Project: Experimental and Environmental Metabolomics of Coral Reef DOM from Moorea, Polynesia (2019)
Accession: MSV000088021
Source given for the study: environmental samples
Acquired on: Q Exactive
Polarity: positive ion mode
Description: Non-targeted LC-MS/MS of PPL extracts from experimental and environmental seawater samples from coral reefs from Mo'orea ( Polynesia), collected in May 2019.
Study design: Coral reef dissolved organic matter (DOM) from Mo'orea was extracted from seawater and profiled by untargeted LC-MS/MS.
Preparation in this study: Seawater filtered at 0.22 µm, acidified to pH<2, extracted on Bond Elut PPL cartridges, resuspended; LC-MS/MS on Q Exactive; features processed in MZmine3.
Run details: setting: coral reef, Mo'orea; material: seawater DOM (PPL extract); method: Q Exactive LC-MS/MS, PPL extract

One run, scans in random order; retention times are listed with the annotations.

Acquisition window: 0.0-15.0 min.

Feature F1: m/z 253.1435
1) 95.0491:4
2) 98.9842:16
3) 105.0335:94 = C7H5O+ loss of C7H16O3
4) 131.1067:3
5) 163.0754:100 = C10H11O2+ loss of C4H10O2
6) 235.1694:2
Likely formula C14H20O4 ([M+H]+, ion C14H21O4+). Class: Benzene and substituted derivatives. (p = 0.98). Retention time: 9.5 min.
Ranked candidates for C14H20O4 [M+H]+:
0.09 1-(1-methoxypropan-2-yloxy)propan-2-yl benzoate, COCC(C)OCC(C)OC(=O)c1ccccc1
0.07 3-(3-methoxypropoxy)propyl benzoate, COCCCOCCCOC(=O)c1ccccc1
0.05 2-(2-methoxypropoxy)propyl benzoate, COC(C)COC(C)COC(=O)c1ccccc1
0.79 not listed

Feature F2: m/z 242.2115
1) 81.0701:15 = C6H9+ loss of C8H19NO2
2) 83.0857:10 = C6H11+ loss of C8H17NO2
3) 93.0699:8 = C7H9+ loss of C7H19NO2
4) 95.0856:23 = C7H11+ loss of C7H17NO2
5) 109.1012:16 = C8H13+ loss of C6H15NO2
6) 133.1012:8 = C10H13+ loss of C4H15NO2
7) 175.1482:13 = C13H19+ loss of CH9NO2
8) 210.1853:27 = C13H24NO+ loss of CH4O
9) 225.1851:10 = C14H25O2+ loss of NH3
10) 242.2116:100 = C14H28NO2+ precursor
The ion is C14H28NO2+. (p = 1.00). Retention time: 9.4 min.

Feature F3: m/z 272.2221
1) 81.0701:7 = C6H9+ loss of C9H21NO3
2) 85.1013:6 = C6H13+ loss of C9H17NO3
3) 95.0856:13 = C7H11+ loss of C8H19NO3
4) 121.1012:11 = C9H13+ loss of C6H17NO3
5) 177.1638:15 = C13H21+ loss of C2H9NO3
6) 187.1482:6 = C14H19+ loss of CH11NO3
7) 194.1904:19 = C13H24N+ loss of C2H6O3
8) 195.1744:9 = C13H23O+ loss of C2H7NO2
9) 222.1853:7 = C14H24NO+ loss of CH6O2
10) 240.1959:100 = C14H26NO2+ loss of CH4O
The ion is C15H30NO3+. (p = 1.00). Retention time: 9.7 min.

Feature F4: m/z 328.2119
1) 99.0441:19 = C5H7O2+
2) 142.0865:12
3) 149.0962:30 = C10H13O+ loss of C7H17NO4
4) 201.1638:18 = C15H21+ loss of C2H9NO5
5) 229.1589:55 = C16H21O+ loss of CH9NO4
6) 247.1694:35 = C16H23O2+ loss of CH7NO3
7) 257.1538:24 = C17H21O2+ loss of H9NO3
8) 275.1643:100 = C17H23O3+ loss of 2 H2O + NH3
9) 293.1750:68 = C17H25O4+ loss of H2O + NH3
10) 311.1857:47 = C17H27O5+ loss of NH3
The ion is C17H30NO5+. (p = 1.00). Retention time: 9.2 min.

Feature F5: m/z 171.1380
1) 79.0545:8 = C6H7+ loss of C4H12O2
2) 83.0493:15 = C5H7O+ loss of C5H12O
3) 93.0700:11 = C7H9+ loss of C3H10O2
4) 95.0856:5 = C7H11+ loss of C3H8O2
5) 97.0649:10 = C6H9O+ loss of C4H10O
6) 99.0805:40 = C6H11O+ loss of C4H8O
7) 100.1122:29
8) 111.1169:5 = C8H15+ loss of C2H4O2
9) 139.1118:41 = C9H15O+ loss of CH4O
10) 171.1379:100 = C10H19O2+ precursor
Likely formula C10H18O2 ([M+H]+, ion C10H19O2+). (p = 0.96). Retention time: 9.2 min.

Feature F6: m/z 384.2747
1) 95.0855:7 = C7H11+
2) 109.1013:12 = C8H13+
3) 119.0856:7 = C9H11+
4) 144.0657:20 = C6H10NO3+
5) 149.0598:10 = C9H9O2+
6) 154.1228:100 = C9H16NO+
7) 159.1170:9 = C12H15+
8) 172.1333:48 = C9H18NO2+
9) 223.0887:13
10) 348.2540:10 = C21H34NO3+ loss of 2 H2O
Likely formula C21H37NO5 ([M+H]+, ion C21H38NO5+). (p = 0.92). Retention time: 9.0 min.
Ranked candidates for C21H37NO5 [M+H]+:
0.19 O=C(O)CCCCCCCCCCC(=O)NCC1(CC(=O)O)CCCCC1 (in silico)
0.81 not listed

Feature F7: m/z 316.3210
1) 85.1013:2 = C6H13+
2) 88.0758:16
3) 106.0863:30
4) 139.0753:1
5) 298.3102:1 = C19H40NO+ loss of H2O
6) 316.3212:100 = C19H42NO2+ precursor
The ion is C19H42NO2+. (p = 1.00). Retention time: 9.6 min.

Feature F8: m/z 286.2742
1) 95.0856:11 = C7H11+ loss of C10H25NO2
2) 100.0757:15 = C5H10NO+ loss of C12H26O
3) 153.0911:12
4) 177.1638:13
5) 195.1745:11
6) 212.2011:10 = C13H26NO+ loss of C4H10O
7) 230.2117:27 = C13H28NO2+ loss of C4H8
8) 268.2637:100 = C17H34NO+ loss of H2O
9) 269.2113:21
10) 286.2751:24 = C17H36NO2+ precursor
Likely formula C17H35NO2 ([M+H]+, ion C17H36NO2+). (p = 0.87). Retention time: 9.3 min.

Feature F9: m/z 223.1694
1) 81.0701:30 = C6H9+ loss of C8H14O2
2) 93.0699:29 = C7H9+ loss of C7H14O2
3) 95.0856:77 = C7H11+ loss of C7H12O2
4) 107.0855:42 = C8H11+ loss of C6H12O2
5) 131.0856:27
6) 145.1013:41 = C11H13+ loss of C3H10O2
7) 149.0234:57
8) 187.1482:100 = C14H19+ loss of 2 H2O
9) 205.1588:76 = C14H21O+ loss of H2O
10) 223.1694:87 = C14H23O2+ precursor
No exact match. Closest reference: 5-hydroxyculmorin, CC1(C)C(O)CCC2(C)C3C(O)CC2(C)C(O)C31 ([M+H-H2O]+ 237.1849), shifted by -14.0157 (-CH2). Ion formula C14H23O2+. The link is tentative. Retention time: 9.3 min.

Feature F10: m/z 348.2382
1) 101.0598:25 = C5H9O2+
2) 111.0441:100 = C6H7O2+
3) 115.0754:40 = C6H11O2+
4) 129.0547:67 = C6H9O3+
5) 135.1169:27 = C10H15+
6) 143.0704:55 = C7H11O3+
7) 147.0653:26 = C6H11O4+
8) 153.1275:43 = C10H17O+ loss of C7H17NO5
9) 161.0811:61 = C7H13O4+ loss of C10H21NO2
10) 185.1537:22 = C11H21O2+ loss of C6H13NO4
Likely formula C17H30O6 ([M+NH4]+, ion C17H34NO6+). Class: Fatty Acyls. (p = 0.98). Retention time: 9.8 min.

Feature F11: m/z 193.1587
1) 81.0701:27 = C6H9+ loss of C7H12O
2) 93.0700:21 = C7H9+ loss of C6H12O
3) 95.0856:44 = C7H11+ loss of C6H10O
4) 109.1013:25 = C8H13+ loss of C5H8O
5) 119.0493:22
6) 119.0856:32 = C9H11+ loss of C4H10O
7) 120.0526:41
8) 133.1013:33 = C10H13+ loss of C3H8O
9) 175.1483:95 = C13H19+ loss of H2O
10) 193.1590:100 = C13H21O+ precursor
The ion is C13H21O+. Possibly formed in the source. (p = 1.00). Retention time: 9.4 min.

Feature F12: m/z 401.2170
1) 83.0493:9 = C5H7O+
2) 101.0598:37 = C5H9O2+
3) 111.0442:77 = C6H7O2+
4) 129.0547:73 = C6H9O3+
5) 147.0653:35 = C6H11O4+
6) 183.1018:32 = C10H15O3+
7) 201.1123:100 = C10H17O4+
8) 255.1592:7 = C14H23O4+ loss of C6H10O4
9) 329.1598:4
10) 401.2198:5 = C20H33O8+ precursor
The ion is C20H33O8+. Class: Carboxylic acids and derivatives. (p = 1.00). Retention time: 9.6 min.

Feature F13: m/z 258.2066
1) 81.0701:9 = C6H9+ loss of C8H19NO3
2) 83.0857:7 = C6H11+ loss of C8H17NO3
3) 95.0856:9 = C7H11+ loss of C7H17NO3
4) 107.0855:8 = C8H11+ loss of C6H17NO3
5) 163.1483:21 = C12H19+ loss of C2H9NO3
6) 173.1326:7 = C13H17+ loss of CH11NO3
7) 180.1748:21 = C12H22N+ loss of C2H6O3
8) 181.1588:10 = C12H21O+ loss of C2H7NO2
9) 208.1697:7 = C13H22NO+ loss of CH6O2
10) 226.1803:100 = C13H24NO2+ loss of CH4O
The ion is C14H28NO3+. Class: Fatty Acyls. (p = 1.00). Retention time: 9.3 min.

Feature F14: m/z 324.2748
1) 97.1013:5 = C7H13+
2) 101.0962:5 = C6H13O+
3) 115.1118:65 = C7H15O+
4) 117.0911:36 = C6H13O2+
5) 173.1537:100 = C10H21O2+ loss of C6H17NO3
6) 175.1331:5 = C9H19O3+ loss of C7H19NO2
7) 264.1021:6
8) 289.1800:7
9) 307.1903:5
10) 307.2481:54 = C16H35O5+ loss of NH3
Likely formula C16H34O5 ([M+NH4]+, ion C16H38NO5+). Class: Organooxygen compounds. (p = 0.98). Retention time: 9.2 min.
Ranked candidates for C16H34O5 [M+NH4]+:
0.45 CCCCOCC(C)OCC(C)OCC(C)OCC(C)O
0.16 3-[3-[3-(3-butoxypropoxy)propoxy]propoxy]propan-1-ol, CCCCOCCCOCCCOCCCOCCCO
0.04 2-[2-[2-(2-butoxypropoxy)propoxy]propoxy]propan-1-ol, CCCCOC(C)COC(C)COC(C)COC(C)CO
0.35 not listed

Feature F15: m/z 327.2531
1) 85.1013:39 = C6H13+
2) 95.0856:40 = C7H11+
3) 98.9842:62
4) 113.0961:40 = C7H13O+
5) 121.1012:83 = C9H13+
6) 139.1118:78 = C9H15O+ loss of C10H20O3
7) 217.1436:41 = C11H21O4+ loss of C8H14
8) 277.2164:100 = C18H29O2+ loss of CH6O2
9) 295.2268:40 = C18H31O3+ loss of CH4O
10) 309.2428:48 = C19H33O3+ loss of H2O
Likely formula C19H34O4 ([M+H]+, ion C19H35O4+). Class: Fatty Acyls. (p = 0.95). Retention time: 9.7 min.

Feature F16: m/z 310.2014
1) 75.0443:3
2) 149.0963:5 = C10H13O+ loss of C7H15NO3
3) 191.1068:11 = C12H15O2+ loss of C5H13NO2
4) 233.1536:3
5) 247.1696:3
6) 265.1801:100 = C16H25O3+ loss of CH3NO
7) 275.1646:3
8) 275.2007:4
9) 293.1752:4
10) 293.2114:4
The ion is C17H28NO4+. (p = 0.99). Retention time: 9.6 min.

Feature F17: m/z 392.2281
1) 83.0493:8 = C5H7O+
2) 97.0649:6 = C6H9O+
3) 111.0441:47 = C6H7O2+
4) 115.0754:27 = C6H11O2+
5) 129.0547:26 = C6H9O3+
6) 143.0704:47 = C7H11O3+
7) 161.0810:48 = C7H13O4+
8) 183.1018:11 = C10H15O3+
9) 215.1281:100 = C11H19O4+ loss of C7H15NO4
10) 361.1860:5 = C17H29O8+ loss of CH5N
Likely formula C18H30O8 ([M+NH4]+, ion C18H34NO8+). (p = 1.00). Retention time: 9.6 min.
Ranked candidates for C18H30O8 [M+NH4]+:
0.27 COC(=O)CCCCC(=O)OCCCCOC(=O)CCCCC(=O)OC
0.73 not listed

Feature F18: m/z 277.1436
1) 131.0856:20 = C10H11+ loss of C6H10O4
2) 165.0912:26 = C10H13O2+ loss of C6H8O2
3) 171.1381:51
4) 189.0910:26 = C12H13O2+ loss of C4H8O2
5) 215.1069:21 = C14H15O2+ loss of C2H6O2
6) 217.1224:23 = C14H17O2+ loss of C2H4O2
7) 231.1382:100 = C15H19O2+ loss of CH2O2
8) 241.1226:35 = C16H17O2+ loss of 2 H2O
9) 259.1333:77 = C16H19O3+ loss of H2O
10) 277.1437:40 = C16H21O4+ precursor
The ion is C16H21O4+. (p = 1.00). Retention time: 9.2 min.

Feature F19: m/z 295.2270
1) 93.0700:26 = C7H9+
2) 105.0700:37 = C8H9+ loss of C10H22O3
3) 107.0856:100 = C8H11+ loss of C10H20O3
4) 109.0648:41 = C7H9O+ loss of C11H22O2
5) 121.1012:32 = C9H13+ loss of C9H18O3
6) 131.0856:73 = C10H11+ loss of C8H20O3
7) 149.0962:71 = C10H13O+ loss of C8H18O2
8) 172.1415:45
9) 277.2158:46 = C18H29O2+ loss of H2O
10) 295.2259:77 = C18H31O3+ precursor
The ion is C18H31O3+. (p = 1.00). Retention time: 9.2 min.

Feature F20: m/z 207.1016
1) 91.0543:9 = C7H7+ loss of C5H8O3
2) 115.0544:35 = C9H7+ loss of C3H8O3
3) 117.0700:51 = C9H9+ loss of C3H6O3
4) 119.0856:30 = C9H11+ loss of C3H4O3
5) 131.0857:8 = C10H11+ loss of C2H4O3
6) 147.0805:10 = C10H11O+ loss of C2H4O2
7) 147.1170:7
8) 149.0963:17 = C10H13O+ loss of C2H2O2
9) 175.0755:100 = C11H11O2+ loss of CH4O
10) 207.1015:39 = C12H15O3+ precursor
The ion is C12H15O3+. (p = 1.00). Retention time: 9.0 min.

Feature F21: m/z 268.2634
1) 81.0701:3 = C6H9+ loss of C11H25NO
2) 83.0493:3 = C5H7O+ loss of C12H27N
3) 84.0809:2 = C5H10N+ loss of C12H24O
4) 91.0544:2 = C7H7+ loss of C10H27NO
5) 95.0856:5 = C7H11+ loss of C10H23NO
6) 109.1012:3 = C8H13+ loss of C9H21NO
7) 156.1750:9 = C10H22N+ loss of C7H12O
8) 233.1537:2
9) 251.1642:3
10) 268.2646:100 = C17H34NO+ precursor
The ion is C17H34NO+. (p = 0.91). Retention time: 9.6 min.

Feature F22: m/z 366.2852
1) 95.0856:11 = C7H11+
2) 109.1013:16 = C8H13+
3) 119.0857:14 = C9H11+
4) 154.1229:14 = C9H16NO+
5) 199.1329:100 = C11H19O3+ loss of C7H21NO3
6) 213.1485:72
7) 243.1582:12
8) 313.1830:12
9) 331.1917:25
10) 349.2017:17
The ion is C18H40NO6+. Another ion of the same compound would help confirm this. (p = 0.91). Retention time: 9.4 min.

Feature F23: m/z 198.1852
1) 81.0701:27 = C6H9+ loss of C6H15NO
2) 83.0857:45 = C6H11+ loss of C6H13NO
3) 95.0856:19 = C7H11+ loss of C5H13NO
4) 97.0650:17 = C6H9O+ loss of C6H15N
5) 97.1013:33 = C7H13+ loss of C5H11NO
6) 100.0757:17 = C5H10NO+ loss of C7H14
7) 107.0856:23 = C8H11+ loss of C4H13NO
8) 163.1483:71 = C12H19+ loss of H2O + NH3
9) 181.1588:39 = C12H21O+ loss of NH3
10) 198.1854:100 = C12H24NO+ precursor
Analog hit: 3-hydroxylauric acid | CCCCCCCCCC(O)CC(=O)O | [M+H-H2O]+ | delta -0.9840 | +HN -O. Ion formula C12H24NO+. Likely change: O replaced by NH (such as acid to amide). The scaffold is a hypothesis. Retention time: 9.2 min.

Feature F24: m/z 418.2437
1) 101.0598:19 = C5H9O2+
2) 111.0441:40 = C6H7O2+
3) 129.0547:51 = C6H9O3+
4) 147.0653:33 = C6H11O4+
5) 183.1017:26 = C10H15O3+
6) 201.1122:100 = C10H17O4+
7) 255.1592:5 = C14H23O4+ loss of C6H13NO4
8) 325.0297:5
9) 329.1598:10
10) 401.2176:30 = C20H33O8+ loss of NH3
Formula C20H32O8, ion [M+NH4]+. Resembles (AA-BD)2 cylic (O=C1CCCCC(=O)OCCCCOC(=O)CCCCC(=O)OCCCCO1) but not peak for peak; possibly an isomer. Retention time: 9.8 min.

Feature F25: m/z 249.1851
1) 107.0856:11 = C8H11+ loss of C8H14O2
2) 133.1013:16 = C10H13+ loss of C6H12O2
3) 147.1169:21 = C11H15+ loss of C5H10O2
4) 161.1327:12 = C12H17+ loss of C4H8O2
5) 163.1483:22 = C12H19+ loss of C4H6O2
6) 177.1639:12 = C13H21+ loss of C3H4O2
7) 189.1640:26 = C14H21+ loss of C2H4O2
8) 203.1797:22 = C15H23+ loss of CH2O2
9) 221.1903:18 = C15H25O+ loss of CO
10) 249.1852:100 = C16H25O2+ precursor
The ion is C16H25O2+. (p = 1.00). Retention time: 9.1 min.

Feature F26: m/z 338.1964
1) 91.0543:54 = C7H7+
2) 111.0442:29 = C6H7O2+
3) 127.0755:30 = C7H11O2+
4) 163.1119:38 = C11H15O+ loss of C7H13NO4
5) 181.1224:49 = C11H17O2+ loss of C7H11NO3
6) 191.1068:65 = C12H15O2+ loss of C6H13NO3
7) 210.2218:28
8) 213.1487:27 = C12H21O3+ loss of C6H7NO2
9) 227.1280:100 = C12H19O4+ loss of C6H9NO
10) 302.2848:81
Likely formula C18H24O5 ([M+NH4]+, ion C18H28NO5+). (p = 0.99). Retention time: 9.6 min.

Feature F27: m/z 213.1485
1) 91.0543:16 = C7H7+ loss of C5H14O3
2) 93.0700:13 = C7H9+ loss of C5H12O3
3) 95.0856:20 = C7H11+ loss of C5H10O3
4) 99.0441:100 = C5H7O2+ loss of C7H14O
5) 103.0391:22 = C4H7O3+ loss of C8H14
6) 109.1013:20 = C8H13+ loss of C4H8O3
7) 119.0856:23 = C9H11+ loss of C3H10O3
8) 137.0962:11 = C9H13O+ loss of C3H8O2
9) 181.1224:14 = C11H17O2+ loss of CH4O
10) 213.1485:72 = C12H21O3+ precursor
The ion is C12H21O3+. (p = 1.00). Retention time: 9.4 min.

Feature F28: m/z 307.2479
1) 81.0700:10 = C6H9+
2) 95.0856:19 = C7H11+
3) 96.0890:10
4) 97.1012:14 = C7H13+
5) 107.0857:10 = C8H11+
6) 115.1118:86 = C7H15O+ loss of C9H20O4
7) 117.0911:61 = C6H13O2+ loss of C10H22O3
8) 119.0857:9 = C9H11+ loss of C7H24O5
9) 173.1538:100 = C10H21O2+ loss of C6H14O3
10) 289.1799:15
Likely formula C16H34O5 ([M+H]+, ion C16H35O5+). Class: Organooxygen compounds. (p = 0.97). Retention time: 9.2 min.

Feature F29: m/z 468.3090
1) 81.0701:6 = C6H9+
2) 86.0966:17 = C5H12N+
3) 95.0855:8 = C7H11+
4) 101.0598:19 = C5H9O2+
5) 104.1070:81 = C5H14NO+
6) 107.0856:7 = C8H11+
7) 184.0735:100 = C5H15NO4P+
8) 282.2047:6
9) 450.2939:7
10) 468.3099:20 = C22H47NO7P+ precursor
Fragments are those of a lysophosphatidylcholine. Mass fits LPC 14:0, C22H46NO7P, as [M+H]+. Retention time: 9.8 min.

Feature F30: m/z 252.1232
1) 178.0501:3
2) 196.0605:89 = C9H10NO4+ loss of C4H8
3) 224.0919:89 = C11H14NO4+ loss of C2H4
4) 252.1232:100 = C13H18NO4+ precursor
The ion is C13H18NO4+. Class: Pyridines and derivatives. (p = 1.00). Retention time: 9.1 min.

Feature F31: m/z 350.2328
1) 109.1012:10 = C8H13+
2) 119.0856:100 = C9H11+
3) 137.0962:9 = C9H13O+
4) 213.1484:12 = C12H21O3+ loss of C8H11NO
5) 257.1753:23 = C14H25O4+ loss of C6H7N
6) 269.1902:16 = C19H25O+ loss of CH7NO3
7) 287.2005:16 = C19H27O2+ loss of CH5NO2
8) 297.1846:13 = C20H25O2+ loss of 2 H2O + NH3
9) 315.1953:49 = C20H27O3+ loss of H2O + NH3
10) 333.2058:41 = C20H29O4+ loss of NH3
Likely formula C20H28O4 ([M+NH4]+, ion C20H32NO4+). (p = 0.99). Retention time: 9.2 min.

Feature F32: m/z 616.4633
1) 97.0649:3
2) 99.0806:5 = C6H11O+
3) 101.0962:4
4) 115.0754:15 = C6H11O2+
5) 117.0911:100 = C6H13O2+
6) 175.1330:44 = C9H19O3+
7) 233.1751:16 = C12H25O4+
8) 291.2173:4 = C15H31O5+
9) 488.3592:3
10) 599.4371:3
PPG (10), CC(O)COC(C)COC(C)COC(C)COC(C)COC(C)COC(C)COC(C)COC(C)COC(C)CO or a close isomer (C30H62O11, [M+NH4]+). Class: Organooxygen compounds. (p = 0.95). Retention time: 9.2 min.
Ranked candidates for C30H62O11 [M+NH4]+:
0.48 PPG (10), CC(O)COC(C)COC(C)COC(C)COC(C)COC(C)COC(C)COC(C)COC(C)COC(C)CO
0.10 CC(O)COC(C)COC(C)COC(C)COC(C)COCC(C)OCC(C)OCC(C)OCC(C)OCC(C)O
0.42 not listed

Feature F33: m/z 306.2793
1) 130.1591:42 = C8H20N+ loss of C12H16O
2) 137.0961:3
3) 177.1274:100 = C12H17O+ loss of C8H19N
4) 306.2792:43 = C20H36NO+ precursor
Likely formula C20H35NO ([M+H]+, ion C20H36NO+). Class: Benzene and substituted derivatives. (p = 0.78). Retention time: 9.3 min.
Ranked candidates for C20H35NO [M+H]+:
0.34 2-tert-butyl-6-[(dibutylamino)methyl]-4-methylphenol, CCCCN(CCCC)Cc1cc(C)cc(C(C)(C)C)c1O
0.04 2-tert-butyl-4-[(dibutylamino)methyl]-6-methylphenol, CCCCN(CCCC)Cc1cc(C)c(O)c(C(C)(C)C)c1
0.62 not listed

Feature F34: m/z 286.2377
1) 81.0701:12 = C6H9+
2) 95.0856:13 = C7H11+ loss of C9H21NO3
3) 100.0758:21 = C5H10NO+ loss of C11H22O2
4) 109.1013:12 = C8H13+ loss of C8H19NO3
5) 121.1013:9 = C9H13+ loss of C7H19NO3
6) 222.2220:12 = C15H28N+ loss of CH2O2 + H2O
7) 251.1645:21
8) 268.2275:100 = C16H30NO2+ loss of H2O
9) 268.2628:14
10) 269.1752:11
The ion is C16H32NO3+. (p = 1.00). Retention time: 9.5 min.

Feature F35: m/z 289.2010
1) 91.0542:8 = C7H7+ loss of C8H22O5
2) 99.0441:24 = C5H7O2+ loss of C10H22O3
3) 103.0390:11 = C4H7O3+ loss of C11H22O2
4) 103.0753:13 = C5H11O2+ loss of C10H18O3
5) 109.1012:32 = C8H13+ loss of C7H16O5
6) 119.0855:14 = C9H11+ loss of C6H18O5
7) 137.0961:13 = C9H13O+ loss of C6H16O4
8) 181.1223:8
9) 199.1329:100 = C11H19O3+ loss of C4H10O2
10) 213.1485:80 = C12H21O3+ loss of C3H8O2
Likely formula C15H28O5 ([M+H]+, ion C15H29O5+). (p = 0.94). Retention time: 9.4 min.
